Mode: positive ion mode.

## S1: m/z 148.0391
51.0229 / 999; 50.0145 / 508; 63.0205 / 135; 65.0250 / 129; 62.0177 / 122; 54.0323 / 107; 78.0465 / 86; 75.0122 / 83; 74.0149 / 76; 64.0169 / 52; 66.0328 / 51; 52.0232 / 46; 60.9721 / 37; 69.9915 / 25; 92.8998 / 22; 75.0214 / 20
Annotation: Ion formula C8H6NO2+; adduct and structure open. (p = 0.97). Retention 0.7 min.
Peaks:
- 51.0229 C4H3+
- 64.0169 C4H2N+
- 66.0328 C4H4N+

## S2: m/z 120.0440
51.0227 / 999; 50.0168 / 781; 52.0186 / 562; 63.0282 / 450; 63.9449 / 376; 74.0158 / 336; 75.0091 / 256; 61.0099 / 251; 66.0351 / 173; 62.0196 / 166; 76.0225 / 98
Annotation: Likely formula C7H5NO ([M+H]+, ion C7H6NO+). (p = 0.95). Retention 1.0 min.
Peaks:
- 51.0227 C4H3+
- 52.0186 C3H2N+
- 66.0351 C4H4N+
Possible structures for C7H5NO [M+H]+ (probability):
- Anthranil, c1ccc2nocc2c1 24%
- Phenyl isocyanate, O=C=Nc1ccccc1 12%
- Benzisoxazole, c1ccc2oncc2c1 8%
- 7-azabicyclo[4.2.0]octa-1,3,5-trien-8-one, O=C1Nc2ccccc21 3%
- other 53%

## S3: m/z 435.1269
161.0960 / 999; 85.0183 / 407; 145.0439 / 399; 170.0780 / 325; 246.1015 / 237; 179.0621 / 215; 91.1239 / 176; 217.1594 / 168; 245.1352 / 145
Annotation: Unassigned. Retention 1.2 min.

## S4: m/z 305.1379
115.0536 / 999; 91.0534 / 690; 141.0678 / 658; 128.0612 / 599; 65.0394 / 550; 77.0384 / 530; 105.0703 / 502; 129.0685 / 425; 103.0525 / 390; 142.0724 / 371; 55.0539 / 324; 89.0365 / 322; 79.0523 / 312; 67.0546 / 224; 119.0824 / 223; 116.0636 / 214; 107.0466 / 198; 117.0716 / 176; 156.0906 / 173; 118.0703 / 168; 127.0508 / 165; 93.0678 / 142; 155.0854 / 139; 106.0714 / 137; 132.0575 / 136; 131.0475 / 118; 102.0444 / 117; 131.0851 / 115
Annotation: Likely formula C17H20O5 ([M+H]+, ion C17H21O5+). (p = 0.80). Retention 1.6 min.
Peaks:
- 55.0539 C4H7+
- 65.0394 C5H5+
- 67.0546 C5H7+
- 77.0384 C6H5+
- 79.0523 C6H7+
- 91.0534 C7H7+
- 103.0525 C8H7+
- 105.0703 C8H9+
- 115.0536 C9H7+
- 129.0685 C10H9+
- 131.0475 C9H7O+
- 131.0851 C10H11+
- 141.0678 C11H9+
- 155.0854 C12H11+

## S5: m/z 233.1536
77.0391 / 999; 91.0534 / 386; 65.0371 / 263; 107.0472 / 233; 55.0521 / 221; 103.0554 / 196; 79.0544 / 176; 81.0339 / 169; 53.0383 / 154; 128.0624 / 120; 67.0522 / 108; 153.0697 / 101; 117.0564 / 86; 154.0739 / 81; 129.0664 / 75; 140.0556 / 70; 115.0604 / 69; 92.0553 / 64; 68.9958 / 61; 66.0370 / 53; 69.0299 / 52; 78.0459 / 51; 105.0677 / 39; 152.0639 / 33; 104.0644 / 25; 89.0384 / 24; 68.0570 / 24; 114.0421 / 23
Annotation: Likely formula C15H20O2 ([M+H]+, ion C15H21O2+). (p = 0.90). Retention 2.2 min.
Peaks:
- 53.0383 C4H5+
- 65.0371 C5H5+
- 68.9958 C3HO2+
- 77.0391 C6H5+
- 79.0544 C6H7+
- 81.0339 C5H5O+
- 91.0534 C7H7+
- 103.0554 C8H7+
- 107.0472 C7H7O+
- 153.0697 C12H9+

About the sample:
Species: Antarctic bacteria
Instrument: Agilent QTOF
This injection: medium: ISP4
Title: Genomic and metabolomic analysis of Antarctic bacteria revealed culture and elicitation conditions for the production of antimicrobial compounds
